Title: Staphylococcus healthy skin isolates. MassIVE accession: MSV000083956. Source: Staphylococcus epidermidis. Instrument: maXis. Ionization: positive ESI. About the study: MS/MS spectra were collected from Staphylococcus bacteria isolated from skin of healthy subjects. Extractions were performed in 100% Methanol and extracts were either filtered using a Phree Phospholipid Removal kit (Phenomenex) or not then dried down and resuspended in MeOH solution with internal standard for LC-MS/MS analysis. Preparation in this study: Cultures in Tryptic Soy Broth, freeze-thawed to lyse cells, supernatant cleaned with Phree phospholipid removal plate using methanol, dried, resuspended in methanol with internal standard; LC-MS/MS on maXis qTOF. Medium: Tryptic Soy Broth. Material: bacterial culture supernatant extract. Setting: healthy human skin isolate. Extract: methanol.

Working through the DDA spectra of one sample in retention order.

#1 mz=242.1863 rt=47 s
120.083 : 1 | 122.091 : 2 C3H12N3O2+ | 141.101 : 2 C7H13N2O+ | 169.095 : 2 C8H13N2O2+ (loss of C4H11N) | 197.164 : 7 C11H21N2O+ (loss of CH3NO) | 207.119 : 1
225.161 : 35 C12H21N2O2+ (loss of NH3) | 226.162 : 5 | 227.161 : 2 | 242.187 : 100 C12H24N3O2+ (precursor)
What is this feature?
Composition C12H24N3O2+; not identified further. (p = 0.96).
Ranked candidates for C12H23N3O2 [M+H]+: 3-(4-aminobutyl)-6-(2-methylpropyl)piperazine-2,5-dione, CC(C)CC1NC(=O)C(CCCCN)NC1=O 0.40; 3-(4-aminobutyl)-6-[(2S)-butan-2-yl]piperazine-2,5-dione, CCC(C)C1NC(=O)C(CCCCN)NC1=O (in silico) 0.10; not listed 0.50

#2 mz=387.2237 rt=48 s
173.129 : 13 C8H17N2O2+ | 187.108 : 100 C8H15N2O3+ | 188.110 : 10 | 201.121 : 5 C9H17N2O3+ | 387.225 : 9 C17H31N4O6+ (precursor)
Best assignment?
C17H31N4O6+; most likely C17H30N4O6 as [M+H]+. No structure assigned. (p = 0.99).
Ranked candidates for C17H30N4O6 [M+H]+: CC(C)C(NC(=O)C(N)C(C)O)C(=O)N1CCCC1C(=O)N(C)CC(=O)O 0.08; CCC(C)C(NC(=O)C(N)CO)C(=O)N1CCCC1C(=O)NC(C)C(=O)O (in silico) 0.05; CC(C)CC(NC(=O)C(N)CO)C(=O)N1CCCC1C(=O)NC(C)C(=O)O (in silico) 0.05; CC(NC(=O)C1CCCN1C(=O)C(NC(=O)C(N)C(C)O)C(C)C)C(=O)O (in silico) 0.04; not listed 0.78

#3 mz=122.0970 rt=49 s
105.071 : 100 C8H9+ (loss of NH3) | 106.074 : 10 | 122.097 : 73 C8H12N+ (precursor)
Which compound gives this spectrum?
Composition C8H12N+; not identified further. Class: Benzene and substituted derivatives. (p = 1.00)

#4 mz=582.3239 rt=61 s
129.102 : 18 C6H13N2O+ | 205.100 : 3 C16H13+ | 215.140 : 14 | 240.100 : 2 | 240.135 : 7 | 343.239 : 2 C21H31N2O2+
351.167 : 4 C16H23N4O5+ | 368.190 : 3 | 376.173 : 3 | 582.324 : 100 C26H44N7O8+ (precursor)
Best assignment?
C26H44N7O8+; most likely C26H43N7O8 as [M+H]+. No structure assigned. Class: Polypeptides. (p = 0.92).
Ranked candidates for C26H43N7O8 [M+H]+: CC(C)C(NC(=O)C1CCCN1C(=O)C(CCCCN)NC(=O)C(CCC(N)=O)NC(=O)C1CCC(=O)N1)C(=O)O (in silico) 0.17; not listed 0.83

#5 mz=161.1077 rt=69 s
144.081 : 100 C10H10N+ (loss of NH3) | 145.085 : 10 | 161.108 : 11 C10H13N2+ (precursor)
What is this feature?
C10H13N2+; most likely C10H12N2 as [M+H]+. No structure assigned. (p = 0.91).
Ranked candidates for C10H12N2 [M+H]+: Tryptamine, NCCc1c[nH]c2ccccc12 0.30; 4-phenyl-2,3-dihydropyrrol-1-amine, NN1C=C(c2ccccc2)CC1 0.05; Anatabine, C1=CCC(c2cccnc2)NC1 0.03; not listed 0.62

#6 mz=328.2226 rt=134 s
116.071 : 15 C5H10NO2+ | 169.132 : 6 C9H17N2O+ | 175.093 : 8 | 183.152 : 6 | 185.166 : 8 C10H21N2O+ | 197.127 : 15 C10H17N2O2+
213.161 : 14 C11H21N2O2+ | 229.155 : 93 C11H21N2O3+ (loss of C5H9NO) | 230.158 : 9 | 328.223 : 100 C16H30N3O4+ (precursor)
Best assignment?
C16H30N3O4+; most likely C16H29N3O4 as [M+H]+. No structure assigned. (p = 0.95).
Ranked candidates for C16H29N3O4 [M+H]+: Val-Leu-Pro, CC(C)CC(NC(=O)C(N)C(C)C)C(=O)N1CCCC1C(=O)O 0.06; Diprotin B, CC(C)CC(NC(=O)C1CCCN1C(=O)C(N)C(C)C)C(=O)O 0.05; Ile-Val-Pro, CCC(C)C(N)C(=O)NC(C(=O)N1CCCC1C(=O)O)C(C)C 0.03; not listed 0.86

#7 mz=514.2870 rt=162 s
187.073 : 4 C7H11N2O4+ | 229.155 : 100 C11H21N2O3+ | 230.158 : 11 | 286.138 : 4 | 512.308 : 4 | 514.285 : 16 C23H40N5O8+ (precursor)
Which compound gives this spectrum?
C23H40N5O8+; most likely C23H39N5O8 as [M+H]+. No structure assigned. (p = 0.92)

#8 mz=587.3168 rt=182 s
155.081 : 12 C7H11N2O2+ | 183.149 : 25 C10H19N2O+ | 189.122 : 6 | 211.145 : 19 C11H19N2O2+ | 284.140 : 8 | 286.176 : 65 C13H24N3O4+
287.178 : 11 | 302.150 : 6 | 433.242 : 6 | 587.318 : 100 C29H43N6O7+ (precursor)
What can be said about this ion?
C29H43N6O7+; most likely C29H42N6O7 as [M+H]+. No structure assigned. Class: Polypeptides. (p = 0.96).
Ranked candidates for C29H42N6O7 [M+H]+: CC(C)CC(NC(=O)C1CCCN1C(=O)C(Cc1ccccc1)NC(=O)C1CCCN1C(=O)CN)C(=O)NCC(=O)O (in silico) 0.13; CCC(C)C(NC(=O)C1CCCN1C(=O)C(Cc1ccccc1)NC(=O)C1CCCN1C(=O)CN)C(=O)NCC(=O)O (in silico) 0.06; not listed 0.81

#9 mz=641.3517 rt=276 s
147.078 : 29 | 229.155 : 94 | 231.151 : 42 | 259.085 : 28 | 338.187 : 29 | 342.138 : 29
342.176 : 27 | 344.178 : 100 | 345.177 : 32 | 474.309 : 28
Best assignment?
No annotation.

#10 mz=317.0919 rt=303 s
187.115 : 7 | 242.081 : 18 | 243.089 : 15 | 244.082 : 6 | 270.907 : 7 | 271.085 : 43 C18H11N2O+ (loss of CH2O2)
272.087 : 12 | 289.095 : 62 C18H13N2O2+ (loss of CO) | 290.106 : 11 | 317.092 : 100 C19H13N2O3+ (precursor)
What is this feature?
C19H13N2O3+; most likely C19H12N2O3 as [M+H]+. No structure assigned. (p = 0.91).
Ranked candidates for C19H12N2O3 [M+H]+: 1-benzoyl-9H-pyrido[3,4-b]indole-3-carboxylic acid, O=C(O)c1cc2c([nH]c3ccccc32)c(C(=O)c2ccccc2)n1 0.16; not listed 0.84

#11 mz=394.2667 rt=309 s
153.062 : 7 C5H10N2NaO2+ | 198.145 : 7 C9H21NNaO2+ | 213.075 : 17 | 247.204 : 7 | 265.184 : 9 | 273.175 : 8 C11H26N2NaO4+
332.293 : 11 | 335.096 : 10 | 377.242 : 10 C19H34N2NaO4+ (loss of NH3) | 394.269 : 100 C19H37N3NaO4+ (precursor)
What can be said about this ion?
C19H37N3NaO4+; most likely C19H37N3O4 as [M+Na]+. No structure assigned. Class: Carboxylic acids and derivatives. Another ion of the same compound would help confirm this. (p = 0.92)

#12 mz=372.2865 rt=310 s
159.076 : 30 C6H11N2O3+ | 176.103 : 4 C6H14N3O3+ | 337.251 : 4 | 354.283 : 3 | 355.261 : 100 C19H35N2O4+ (loss of NH3) | 356.260 : 22
372.287 : 13 C19H38N3O4+ (precursor)
Which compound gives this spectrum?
C19H38N3O4+; most likely C19H37N3O4 as [M+H]+. No structure assigned. Class: Carboxylic acids and derivatives. (p = 0.96)
